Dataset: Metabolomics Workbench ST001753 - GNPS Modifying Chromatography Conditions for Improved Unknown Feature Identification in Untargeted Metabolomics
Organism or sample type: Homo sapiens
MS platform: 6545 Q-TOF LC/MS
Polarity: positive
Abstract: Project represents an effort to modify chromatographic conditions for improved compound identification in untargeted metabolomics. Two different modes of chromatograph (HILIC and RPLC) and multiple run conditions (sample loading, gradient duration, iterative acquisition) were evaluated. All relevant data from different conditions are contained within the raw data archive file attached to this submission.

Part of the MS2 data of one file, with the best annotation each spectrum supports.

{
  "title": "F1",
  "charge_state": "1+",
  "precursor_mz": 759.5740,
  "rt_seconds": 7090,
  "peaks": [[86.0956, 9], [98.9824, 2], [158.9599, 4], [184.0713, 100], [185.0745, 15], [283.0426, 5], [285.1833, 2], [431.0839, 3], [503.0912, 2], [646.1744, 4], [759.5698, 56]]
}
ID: Unassigned.

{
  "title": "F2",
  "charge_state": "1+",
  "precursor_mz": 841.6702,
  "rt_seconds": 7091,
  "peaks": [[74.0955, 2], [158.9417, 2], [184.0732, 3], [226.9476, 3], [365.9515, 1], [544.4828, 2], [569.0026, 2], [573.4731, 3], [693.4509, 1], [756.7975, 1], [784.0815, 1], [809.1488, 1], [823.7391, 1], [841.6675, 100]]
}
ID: No confident match or formula.

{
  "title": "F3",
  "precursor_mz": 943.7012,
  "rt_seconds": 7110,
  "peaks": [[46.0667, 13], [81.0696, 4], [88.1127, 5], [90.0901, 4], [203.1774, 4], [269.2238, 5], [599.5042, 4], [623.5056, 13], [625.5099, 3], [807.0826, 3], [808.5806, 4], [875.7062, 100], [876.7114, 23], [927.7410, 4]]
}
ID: No annotation.

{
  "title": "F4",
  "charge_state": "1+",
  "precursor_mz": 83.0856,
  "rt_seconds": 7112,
  "peaks": [[41.0391, 45, "C3H5+ (loss of C3H6)"], [54.9477, 28], [55.0193, 6], [55.0545, 100, "C4H7+ (loss of C2H4)"], [56.0504, 29], [68.0363, 9]]
}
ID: The ion is C6H11+.
Candidates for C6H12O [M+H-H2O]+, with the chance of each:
3-Hexen-1-ol, CCC=CCCO: 8%
1-hexen-3-ol, C=CC(O)CCC: 6%
1-Methylcyclopentanol, CC1(O)CCCC1: 4%
Cyclohexanol, OC1CCCCC1: 4%
3-Methyl-1-penten-3-ol, C=CC(C)(O)CC: 3%
something else: 75%

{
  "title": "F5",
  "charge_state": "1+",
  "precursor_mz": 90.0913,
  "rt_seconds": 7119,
  "peaks": [[42.0338, 5, "C2H4N+ (loss of C2H8O)"], [44.0496, 100, "C2H6N+ (loss of C2H6O)"], [45.0344, 48, "C2H5O+ (loss of C2H7N)"], [46.0655, 9, "C2H8N+ (loss of C2H4O)"], [56.9338, 11], [61.9269, 19], [71.9268, 5], [72.0811, 67, "C4H10N+ (loss of H2O)"], [72.9364, 67], [73.9377, 9]]
}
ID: C4H12NO+; most likely C4H11NO as [M+H]+. No structure assigned. Likely class: Organonitrogen compounds.
Candidates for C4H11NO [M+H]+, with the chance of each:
2-(ethylamino)ethanol, CCNCCO: 34%
Dimethylethanolamine, CN(C)CCO: 19%
something else: 47%

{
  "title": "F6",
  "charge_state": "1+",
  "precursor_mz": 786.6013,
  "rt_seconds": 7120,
  "peaks": [[91.0533, 4], [100.1133, 2], [184.0256, 2], [184.0725, 100, "C5H15NO4P+"], [185.0749, 9], [385.2647, 2], [650.9987, 2], [786.5967, 53, "precursor"]]
}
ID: [M+H]+ of PC 36:2, C44H84NO8P (rule-based lipid annotation). Only the total of carbons and double bonds is known.

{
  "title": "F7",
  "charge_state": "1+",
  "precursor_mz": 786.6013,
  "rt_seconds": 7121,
  "peaks": [[184.0726, 100, "C5H15NO4P+"], [184.1777, 3], [185.0753, 5], [186.0782, 2], [242.9363, 5], [260.2423, 3], [506.3634, 4, "C26H53NO6P+"], [514.8881, 2], [574.9917, 3], [786.5989, 81, "precursor"]]
}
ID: Lipid: PC 36:2 (C44H84NO8P, [M+H]+). Sum composition; the individual chains are not resolved.

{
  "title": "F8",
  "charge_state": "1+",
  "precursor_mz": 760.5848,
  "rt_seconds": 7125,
  "peaks": [[60.0797, 3], [85.1007, 7, "C6H13+"], [147.1156, 4], [184.0720, 100, "C5H15NO4P+"], [185.0746, 8], [186.0750, 3], [283.2847, 4], [338.3339, 4], [362.9177, 2], [420.8802, 5], [471.0657, 2], [477.0383, 4], [480.2120, 3], [760.5860, 71, "precursor"]]
}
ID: Level 3: PC 34:1 | C42H82NO8P | [M+H]+.

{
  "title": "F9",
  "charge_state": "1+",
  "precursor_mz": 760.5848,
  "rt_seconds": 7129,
  "peaks": [[80.9462, 2], [124.9980, 5], [184.0723, 100, "C5H15NO4P+"], [185.0773, 3], [590.3171, 2], [645.6089, 4], [717.4572, 3], [760.5831, 95, "precursor"]]
}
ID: Level 3: PC 34:1 | C42H82NO8P | [M+H]+.

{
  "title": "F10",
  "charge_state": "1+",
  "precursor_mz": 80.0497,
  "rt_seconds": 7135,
  "peaks": [[51.0224, 23, "C4H3+ (loss of CH3N)"], [53.0393, 45, "C4H5+ (loss of HCN)"], [53.0700, 1], [80.0502, 100, "precursor"]]
}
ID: The ion is C5H6N+.

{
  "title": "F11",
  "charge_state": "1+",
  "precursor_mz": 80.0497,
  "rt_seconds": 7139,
  "peaks": [[51.0237, 27, "C4H3+ (loss of CH3N)"], [51.0463, 2], [53.0385, 56, "C4H5+ (loss of HCN)"], [53.0609, 2], [80.0501, 100, "precursor"]]
}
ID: The ion is C5H6N+.

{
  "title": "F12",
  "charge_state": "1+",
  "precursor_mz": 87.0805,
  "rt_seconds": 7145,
  "peaks": [[41.0402, 6], [42.0331, 13], [42.9668, 20], [43.0186, 85, "C2H3O+ (loss of C3H8)"], [43.0459, 2], [53.9382, 3], [55.0543, 100, "C4H7+ (loss of CH4O)"], [55.0816, 4], [69.9349, 20]]
}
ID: C5H11O+; most likely C5H10O as [M+H]+. No structure assigned. Likely class: Organooxygen compounds.

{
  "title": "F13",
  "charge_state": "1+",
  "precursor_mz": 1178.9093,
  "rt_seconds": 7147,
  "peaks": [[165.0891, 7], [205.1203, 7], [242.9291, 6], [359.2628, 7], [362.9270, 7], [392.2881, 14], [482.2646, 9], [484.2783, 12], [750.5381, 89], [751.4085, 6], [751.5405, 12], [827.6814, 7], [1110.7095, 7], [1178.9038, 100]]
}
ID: Unknown.

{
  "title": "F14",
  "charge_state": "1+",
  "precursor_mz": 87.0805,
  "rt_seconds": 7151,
  "peaks": [[42.9647, 11], [43.0181, 81, "C2H3O+ (loss of C3H8)"], [44.0498, 18], [45.0339, 100, "C2H5O+ (loss of C3H6)"], [53.9388, 6], [55.0549, 82, "C4H7+ (loss of CH4O)"], [58.0650, 11], [69.9350, 18], [70.0755, 14], [70.9416, 30]]
}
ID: C5H11O+; most likely C5H10O as [M+H]+. No structure assigned. Likely class: Organooxygen compounds.
Candidates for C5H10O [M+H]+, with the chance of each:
2-Pentanone, CCCC(C)=O: 17%
Isovaleraldehyde, CC(C)CC=O: 4%
2-penten-1-ol, CCC=CCO: 3%
something else: 76%

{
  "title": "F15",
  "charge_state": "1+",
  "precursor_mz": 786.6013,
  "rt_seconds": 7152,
  "peaks": [[86.0956, 3], [113.0186, 2], [184.0721, 100, "C5H15NO4P+"], [185.0761, 7], [366.8832, 3], [444.9339, 5], [512.4619, 3], [514.8992, 3], [524.3737, 4], [573.4880, 2], [602.5155, 3], [707.4780, 3], [743.4649, 5], [786.5947, 88, "precursor"]]
}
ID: Level 3: PC 36:2 | C44H84NO8P | [M+H]+. Only the total of carbons and double bonds is known.

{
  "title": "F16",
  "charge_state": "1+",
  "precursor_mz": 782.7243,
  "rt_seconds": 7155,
  "peaks": [[45.0333, 10, "C2H5O+"], [86.0958, 8], [95.0856, 8, "C7H11+"], [118.1219, 10, "C6H16NO+"], [121.0495, 8, "C4H9O4+"], [184.0723, 91], [264.2652, 9], [495.4371, 16, "C31H59O4+"], [509.4558, 100, "C32H61O4+"], [510.4561, 16], [523.4693, 49, "C33H63O4+"], [524.4700, 10], [537.4873, 70, "C34H65O4+"], [565.5170, 10, "C36H69O4+"]]
}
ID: Level 3: TG 45:0 | C48H92O6 | [M+NH4]+.

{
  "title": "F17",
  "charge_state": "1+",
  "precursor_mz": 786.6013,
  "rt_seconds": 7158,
  "peaks": [[60.0807, 3], [88.1123, 2], [98.9856, 3], [100.1110, 3], [174.9535, 3], [184.0717, 100, "C5H15NO4P+"], [185.0717, 5], [514.8879, 2], [524.3678, 2], [709.6727, 2], [786.5962, 54, "precursor"]]
}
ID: Lipid: PC 36:2 (C44H84NO8P, [M+H]+).

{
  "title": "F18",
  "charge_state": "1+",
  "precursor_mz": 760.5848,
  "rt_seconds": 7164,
  "peaks": [[60.0815, 3], [86.0945, 6], [98.9833, 5, "H4O4P+"], [184.0718, 100, "C5H15NO4P+"], [185.0816, 3], [497.3379, 4], [520.4460, 2], [556.8705, 5], [760.5795, 70, "precursor"]]
}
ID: Level 3: PC 34:1 | C42H82NO8P | [M+H]+.

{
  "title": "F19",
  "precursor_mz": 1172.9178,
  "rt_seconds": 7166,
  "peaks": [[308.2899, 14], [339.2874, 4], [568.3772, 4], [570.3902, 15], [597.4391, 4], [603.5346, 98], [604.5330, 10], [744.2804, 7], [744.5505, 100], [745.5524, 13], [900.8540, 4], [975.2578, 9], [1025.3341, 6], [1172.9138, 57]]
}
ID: Unknown.

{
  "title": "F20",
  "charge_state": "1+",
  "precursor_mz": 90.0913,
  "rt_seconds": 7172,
  "peaks": [[42.0410, 11], [44.0501, 100, "C2H6N+ (loss of C2H6O)"], [45.0337, 12, "C2H5O+ (loss of C2H7N)"], [46.0654, 37, "C2H8N+ (loss of C2H4O)"], [57.0575, 6], [70.0638, 8], [71.9303, 25], [72.9378, 54], [74.9365, 4]]
}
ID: C4H12NO+; most likely C4H11NO as [M+H]+. No structure assigned. Likely class: Organonitrogen compounds.
Candidates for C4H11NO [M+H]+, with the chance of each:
2-(ethylamino)ethanol, CCNCCO: 34%
Dimethylethanolamine, CN(C)CCO: 19%
something else: 47%
